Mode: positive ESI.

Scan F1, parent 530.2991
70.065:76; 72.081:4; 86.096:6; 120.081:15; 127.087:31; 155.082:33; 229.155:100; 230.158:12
The ion is C27H40N5O6+. Class: Polypeptides. RT 4.7 min.
Peak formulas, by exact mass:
m/z 229.155 C11H21N2O3+
m/z 155.082 C7H11N2O2+
m/z 127.087 C6H11N2O+
m/z 120.081 C8H10N+
m/z 86.096 C5H12N+
m/z 72.081 C4H10N+
m/z 70.065 C4H8N+

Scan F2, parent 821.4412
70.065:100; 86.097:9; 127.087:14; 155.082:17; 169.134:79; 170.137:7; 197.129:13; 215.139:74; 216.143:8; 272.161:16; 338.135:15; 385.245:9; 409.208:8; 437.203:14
Likely formula C38H60N8O12 ([M+H]+, ion C38H61N8O12+). Class: Polypeptides. RT 4.8 min.
Candidates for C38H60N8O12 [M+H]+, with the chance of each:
CC(C)CC(NC(=O)C(NC(=O)C1CCCN1C(=O)C(CCC(=O)O)NC(=O)C1CCC(=O)N1)C(C)C)C(=O)NCC(=O)N1CCCC1C(=O)NC(C(=O)O)C(C)C (in silico): 19%
none of these: 81%
Peak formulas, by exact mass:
m/z 338.135 C15H20N3O6+
m/z 272.161 C12H22N3O4+
m/z 215.139 C10H19N2O3+
m/z 197.129 C10H17N2O2+
m/z 169.134 C9H17N2O+
m/z 155.082 C7H11N2O2+
m/z 127.087 C6H11N2O+
m/z 86.097 C5H12N+
m/z 70.065 C4H8N+

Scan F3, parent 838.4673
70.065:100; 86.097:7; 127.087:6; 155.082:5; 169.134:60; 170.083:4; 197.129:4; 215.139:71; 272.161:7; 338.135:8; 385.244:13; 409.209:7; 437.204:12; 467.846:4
Likely formula C38H60N8O12 ([M+NH4]+, ion C38H64N9O12+). RT 4.8 min.
Candidates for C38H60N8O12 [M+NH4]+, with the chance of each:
CC(C)CC(NC(=O)C(NC(=O)C1CCCN1C(=O)C(CCC(=O)O)NC(=O)C1CCC(=O)N1)C(C)C)C(=O)NCC(=O)N1CCCC1C(=O)NC(C(=O)O)C(C)C (in silico): 21%
none of these: 79%
Peak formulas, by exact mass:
m/z 385.244 C17H37O9+
m/z 338.135 C15H20N3O6+
m/z 272.161 C12H22N3O4+
m/z 215.139 C10H19N2O3+
m/z 169.134 C9H17N2O+
m/z 155.082 C7H11N2O2+
m/z 127.087 C6H11N2O+
m/z 86.097 C5H12N+
m/z 70.065 C4H8N+

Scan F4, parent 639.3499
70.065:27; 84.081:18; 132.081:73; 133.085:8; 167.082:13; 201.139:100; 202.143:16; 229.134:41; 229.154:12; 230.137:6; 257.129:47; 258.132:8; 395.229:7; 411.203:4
Likely formula C33H46N6O7 ([M+H]+, ion C33H47N6O7+). RT 4.8 min.
Peak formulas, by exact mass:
m/z 411.203 C22H27N4O4+
m/z 395.229 C19H31N4O5+
m/z 257.129 C15H17N2O2+
m/z 229.154 C11H21N2O3+
m/z 229.134 C14H17N2O+
m/z 201.139 C13H17N2+
m/z 167.082 C8H11N2O2+
m/z 132.081 C9H10N+
m/z 84.081 C5H10N+
m/z 70.065 C4H8N+

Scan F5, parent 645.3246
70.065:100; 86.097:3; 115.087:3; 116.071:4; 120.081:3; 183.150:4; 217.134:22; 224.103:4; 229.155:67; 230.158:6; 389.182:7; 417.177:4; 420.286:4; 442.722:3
Likely formula C31H44N6O9 ([M+H]+, ion C31H45N6O9+). Class: Polypeptides. RT 4.9 min.
Peak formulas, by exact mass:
m/z 417.177 C20H25N4O6+
m/z 229.155 C11H21N2O3+
m/z 224.103 C10H14N3O3+
m/z 217.134 C13H17N2O+
m/z 116.071 C5H10NO2+
m/z 70.065 C4H8N+

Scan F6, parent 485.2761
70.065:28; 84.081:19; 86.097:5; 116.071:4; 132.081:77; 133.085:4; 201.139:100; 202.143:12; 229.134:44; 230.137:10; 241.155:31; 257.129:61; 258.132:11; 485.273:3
The ion is C26H37N4O5+. Class: Carboxylic acids and derivatives. RT 4.9 min.
Peak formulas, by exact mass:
m/z 485.273 precursor
m/z 257.129 C15H17N2O2+
m/z 241.155 C12H21N2O3+
m/z 229.134 C14H17N2O+
m/z 201.139 C13H17N2+
m/z 132.081 C9H10N+
m/z 86.097 C5H12N+
m/z 84.081 C5H10N+
m/z 70.065 C4H8N+

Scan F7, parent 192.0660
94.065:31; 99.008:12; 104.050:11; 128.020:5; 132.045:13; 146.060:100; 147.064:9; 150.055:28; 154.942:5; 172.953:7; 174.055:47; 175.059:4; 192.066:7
Likely formula C10H9NO3 ([M+H]+, ion C10H10NO3+). RT 5.0 min.
Peak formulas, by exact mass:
m/z 192.066 precursor
m/z 174.055 C10H8NO2+ (loss of H2O)
m/z 150.055 C8H8NO2+ (loss of C2H2O)
m/z 146.060 C9H8NO+ (loss of CH2O2)
m/z 132.045 C8H6NO+ (loss of C2H4O2)
m/z 104.050 C7H6N+ (loss of C3H4O3)
m/z 99.008 C4H3O3+ (loss of C6H7N)
m/z 94.065 C6H8N+ (loss of C4H2O3)

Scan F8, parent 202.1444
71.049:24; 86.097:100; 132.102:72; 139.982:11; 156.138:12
Likely formula C10H19NO3 ([M+H]+, ion C10H20NO3+). Class: Carboxylic acids and derivatives. RT 5.0 min.
Peak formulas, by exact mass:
m/z 156.138 C9H18NO+ (loss of CH2O2)
m/z 132.102 C6H14NO2+ (loss of C4H6O)
m/z 86.097 C5H12N+
m/z 71.049 C4H7O+

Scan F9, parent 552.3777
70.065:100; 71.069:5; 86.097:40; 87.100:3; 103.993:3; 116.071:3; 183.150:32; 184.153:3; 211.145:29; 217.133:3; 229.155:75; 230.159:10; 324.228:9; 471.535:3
Likely formula C28H49N5O6 ([M+H]+, ion C28H50N5O6+). Class: Carboxylic acids and derivatives. RT 5.1 min.
Candidates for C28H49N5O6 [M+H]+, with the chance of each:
CC(C)CC(N)C(=O)N1CCCC1C(=O)NC(CC(C)C)C(=O)N1CCCC1C(=O)NC(CC(C)C)C(=O)O: 22%
CCC(C)C(N)C(=O)N1CCCC1C(=O)NC(C(=O)N1CCCC1C(=O)NC(C(=O)O)C(C)CC)C(C)CC (in silico): 14%
none of these: 64%
Peak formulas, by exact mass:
m/z 324.228 C17H30N3O3+
m/z 229.155 C11H21N2O3+
m/z 211.145 C11H19N2O2+
m/z 183.150 C10H19N2O+
m/z 86.097 C5H12N+
m/z 70.065 C4H8N+

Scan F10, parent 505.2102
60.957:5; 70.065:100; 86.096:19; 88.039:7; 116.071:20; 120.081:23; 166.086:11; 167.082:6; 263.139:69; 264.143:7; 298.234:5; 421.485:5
Likely formula C24H32N4O6S ([M+H]+, ion C24H33N4O6S+). Class: Carboxylic acids and derivatives. RT 5.1 min.
Peak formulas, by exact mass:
m/z 263.139 C14H19N2O3+
m/z 167.082 C8H11N2O2+
m/z 166.086 C9H12NO2+
m/z 120.081 C8H10N+
m/z 116.071 C5H10NO2+
m/z 88.039 C3H6NO2+
m/z 86.096 C5H12N+
m/z 70.065 C4H8N+

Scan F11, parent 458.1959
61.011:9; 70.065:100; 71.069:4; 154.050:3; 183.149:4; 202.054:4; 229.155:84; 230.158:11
The ion is C20H32N3O7S+. Class: Carboxylic acids and derivatives. RT 5.1 min.
Peak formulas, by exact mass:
m/z 229.155 C11H21N2O3+
m/z 202.054 C8H12NO3S+
m/z 183.149 C10H19N2O+
m/z 70.065 C4H8N+
m/z 61.011 C2H5S+

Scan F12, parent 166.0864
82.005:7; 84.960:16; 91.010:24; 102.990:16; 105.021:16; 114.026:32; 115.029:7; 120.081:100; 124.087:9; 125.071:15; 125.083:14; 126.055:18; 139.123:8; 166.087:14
Likely formula C9H11NO2 ([M+H]+, ion C9H12NO2+). RT 5.1 min.
Candidates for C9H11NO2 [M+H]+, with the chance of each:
Phenylalanine, NC(Cc1ccccc1)C(=O)O: 13%
none of these: 87%
Peak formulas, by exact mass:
m/z 166.087 precursor
m/z 126.055 C6H8NO2+ (loss of C3H4)
m/z 120.081 C8H10N+ (loss of CH2O2)

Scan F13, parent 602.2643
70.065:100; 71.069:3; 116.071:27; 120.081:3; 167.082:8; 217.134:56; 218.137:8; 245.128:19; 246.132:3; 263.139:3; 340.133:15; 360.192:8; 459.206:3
Likely formula C29H39N5O7S ([M+H]+, ion C29H40N5O7S+). Class: Polypeptides. RT 5.2 min.
Candidates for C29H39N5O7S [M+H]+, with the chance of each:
CSCCC(NC(=O)C1CCC(=O)N1)C(=O)N1CCCC1C(=O)NC(Cc1ccccc1)C(=O)N1CCCC1C(=O)O (in silico): 21%
none of these: 79%
Peak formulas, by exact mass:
m/z 340.133 C15H22N3O4S+
m/z 245.128 C14H17N2O2+
m/z 217.134 C13H17N2O+
m/z 167.082 C8H11N2O2+
m/z 116.071 C5H10NO2+
m/z 70.065 C4H8N+

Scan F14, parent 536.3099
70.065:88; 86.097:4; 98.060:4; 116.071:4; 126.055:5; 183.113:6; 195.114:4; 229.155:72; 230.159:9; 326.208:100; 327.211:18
Likely formula C26H41N5O7 ([M+H]+, ion C26H42N5O7+). Class: Polypeptides. RT 5.2 min.
Candidates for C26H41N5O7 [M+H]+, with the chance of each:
CC(C)CC(NC(=O)C1CCCN1C(=O)C1CCCN1C(=O)C(NC(=O)C1CCC(=O)N1)C(C)C)C(=O)O (in silico): 8%
CCC(C)C(NC(=O)C1CCCN1C(=O)C1CCCN1C(=O)C(NC(=O)C1CCC(=O)N1)C(C)C)C(=O)O (in silico): 5%
none of these: 87%
Peak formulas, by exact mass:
m/z 326.208 C16H28N3O4+
m/z 229.155 C11H21N2O3+
m/z 183.113 C9H15N2O2+
m/z 126.055 C6H8NO2+
m/z 116.071 C5H10NO2+
m/z 98.060 C5H8NO+
m/z 86.097 C5H12N+
m/z 70.065 C4H8N+

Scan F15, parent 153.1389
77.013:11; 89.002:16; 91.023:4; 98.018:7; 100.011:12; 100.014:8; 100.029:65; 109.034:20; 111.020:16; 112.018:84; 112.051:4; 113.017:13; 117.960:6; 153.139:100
Not annotated. RT 5.3 min.

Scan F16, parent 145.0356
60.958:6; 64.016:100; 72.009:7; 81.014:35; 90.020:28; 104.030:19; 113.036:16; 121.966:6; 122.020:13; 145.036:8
No annotation. RT 5.4 min.

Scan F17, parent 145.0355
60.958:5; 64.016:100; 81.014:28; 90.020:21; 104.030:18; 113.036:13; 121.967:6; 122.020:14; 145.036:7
No confident match or formula. RT 5.5 min.

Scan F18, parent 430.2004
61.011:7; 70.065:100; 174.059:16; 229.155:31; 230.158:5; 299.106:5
Likely formula C19H31N3O6S ([M+H]+, ion C19H32N3O6S+). RT 5.6 min.
Peak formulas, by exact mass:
m/z 299.106 C13H19N2O4S+
m/z 229.155 C11H21N2O3+
m/z 174.059 C7H12NO2S+
m/z 70.065 C4H8N+
m/z 61.011 C2H5S+

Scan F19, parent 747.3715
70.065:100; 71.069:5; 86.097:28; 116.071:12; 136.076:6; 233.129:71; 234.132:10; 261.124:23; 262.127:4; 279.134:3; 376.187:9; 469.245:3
Likely formula C39H50N6O9 ([M+H]+, ion C39H51N6O9+). Class: Polypeptides. RT 5.7 min.
Candidates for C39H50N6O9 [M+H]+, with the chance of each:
CC(C)CC(NC(=O)C(Cc1ccccc1)NC(=O)C1CCC(=O)N1)C(=O)N1CCCC1C(=O)NC(Cc1ccc(O)cc1)C(=O)N1CCCC1C(=O)O (in silico): 10%
none of these: 90%
Peak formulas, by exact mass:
m/z 376.187 C19H26N3O5+
m/z 261.124 C14H17N2O3+
m/z 233.129 C13H17N2O2+
m/z 136.076 C8H10NO+
m/z 116.071 C5H10NO2+
m/z 86.097 C5H12N+
m/z 70.065 C4H8N+

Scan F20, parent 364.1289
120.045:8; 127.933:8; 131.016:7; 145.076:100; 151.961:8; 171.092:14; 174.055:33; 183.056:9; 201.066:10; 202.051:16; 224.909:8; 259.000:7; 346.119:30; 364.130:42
Likely formula C20H17N3O4 ([M+H]+, ion C20H18N3O4+). RT 5.7 min.
Peak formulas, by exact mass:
m/z 364.130 precursor
m/z 346.119 C20H16N3O3+ (loss of H2O)
m/z 202.051 C11H8NO3+
m/z 201.066 C11H9N2O2+
m/z 183.056 C11H7N2O+
m/z 174.055 C10H8NO2+
m/z 171.092 C11H11N2+
m/z 145.076 C9H9N2+
m/z 120.045 C7H6NO+

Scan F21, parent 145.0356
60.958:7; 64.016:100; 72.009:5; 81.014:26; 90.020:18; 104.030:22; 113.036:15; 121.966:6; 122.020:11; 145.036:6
No annotation. RT 5.7 min.

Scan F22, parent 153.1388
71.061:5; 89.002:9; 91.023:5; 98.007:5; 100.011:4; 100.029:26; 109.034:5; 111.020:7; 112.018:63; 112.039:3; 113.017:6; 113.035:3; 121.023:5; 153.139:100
Unknown. RT 5.9 min.

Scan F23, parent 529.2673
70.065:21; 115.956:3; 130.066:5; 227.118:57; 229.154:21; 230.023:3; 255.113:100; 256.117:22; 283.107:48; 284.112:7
No annotation. RT 5.9 min.

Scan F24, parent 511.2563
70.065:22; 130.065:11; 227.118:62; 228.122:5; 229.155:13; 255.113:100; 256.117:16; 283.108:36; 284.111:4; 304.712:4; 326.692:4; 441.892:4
Likely formula C27H34N4O6 ([M+H]+, ion C27H35N4O6+). RT 5.9 min.
Peak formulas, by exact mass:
m/z 283.108 C16H15N2O3+
m/z 255.113 C15H15N2O2+
m/z 229.155 C11H21N2O3+
m/z 227.118 C14H15N2O+
m/z 130.065 C9H8N+
m/z 70.065 C4H8N+

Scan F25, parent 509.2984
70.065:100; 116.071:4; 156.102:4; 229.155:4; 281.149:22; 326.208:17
No annotation. RT 6.0 min.

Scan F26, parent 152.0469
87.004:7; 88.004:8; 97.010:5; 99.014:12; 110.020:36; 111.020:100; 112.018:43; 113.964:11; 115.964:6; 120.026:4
Unknown. RT 6.1 min.

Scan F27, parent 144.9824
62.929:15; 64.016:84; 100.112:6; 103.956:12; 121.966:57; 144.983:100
Unassigned. RT 6.2 min.

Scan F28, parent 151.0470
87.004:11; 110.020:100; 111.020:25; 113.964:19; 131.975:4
Not annotated. RT 6.2 min.

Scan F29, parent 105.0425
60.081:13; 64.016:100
No confident match or formula. RT 6.3 min.

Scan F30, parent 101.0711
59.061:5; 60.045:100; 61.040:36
The ion is C4H9N2O+. RT 6.3 min.
Peak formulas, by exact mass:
m/z 60.045 C2H6NO+ (loss of C2H3N)
m/z 59.061 C2H7N2+ (loss of C2H2O)

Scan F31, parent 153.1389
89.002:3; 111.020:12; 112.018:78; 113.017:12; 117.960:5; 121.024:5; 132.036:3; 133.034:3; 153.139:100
No confident match or formula. RT 6.3 min.

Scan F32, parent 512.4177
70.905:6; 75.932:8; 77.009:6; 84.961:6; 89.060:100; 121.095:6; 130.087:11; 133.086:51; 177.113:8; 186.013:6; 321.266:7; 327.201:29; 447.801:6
Likely formula C26H54O8 ([M+NH4]+, ion C26H58NO8+). Class: Organooxygen compounds. RT 6.6 min.
Candidates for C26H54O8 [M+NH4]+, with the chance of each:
Dodecylheptaglycol, CCCCCCCCCCCCOCCOCCOCCOCCOCCOCCOCCO: 30%
CCCCCCCCCCC(C)OCCOCCOCCOCCOCCOCCOCCO (in silico): 5%
none of these: 65%
Peak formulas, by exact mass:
m/z 327.201 C14H31O8+
m/z 177.113 C8H17O4+
m/z 133.086 C6H13O3+
m/z 89.060 C4H9O2+

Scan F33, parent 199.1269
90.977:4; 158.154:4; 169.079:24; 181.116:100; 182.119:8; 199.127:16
Unassigned. RT 6.7 min.

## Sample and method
Organism or sample type: Staphylococcus aureus
Instrument: Q Exactive
Preparation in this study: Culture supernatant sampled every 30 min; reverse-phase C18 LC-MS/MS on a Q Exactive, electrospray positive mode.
Time: 60 min
Medium: RPMI + 10% LB
Material: culture supernatant
Strain: USA300
Method: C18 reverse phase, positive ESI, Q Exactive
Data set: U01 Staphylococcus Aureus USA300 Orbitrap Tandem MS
Keywords: RPMI, CA-MHB, Exometabolomics
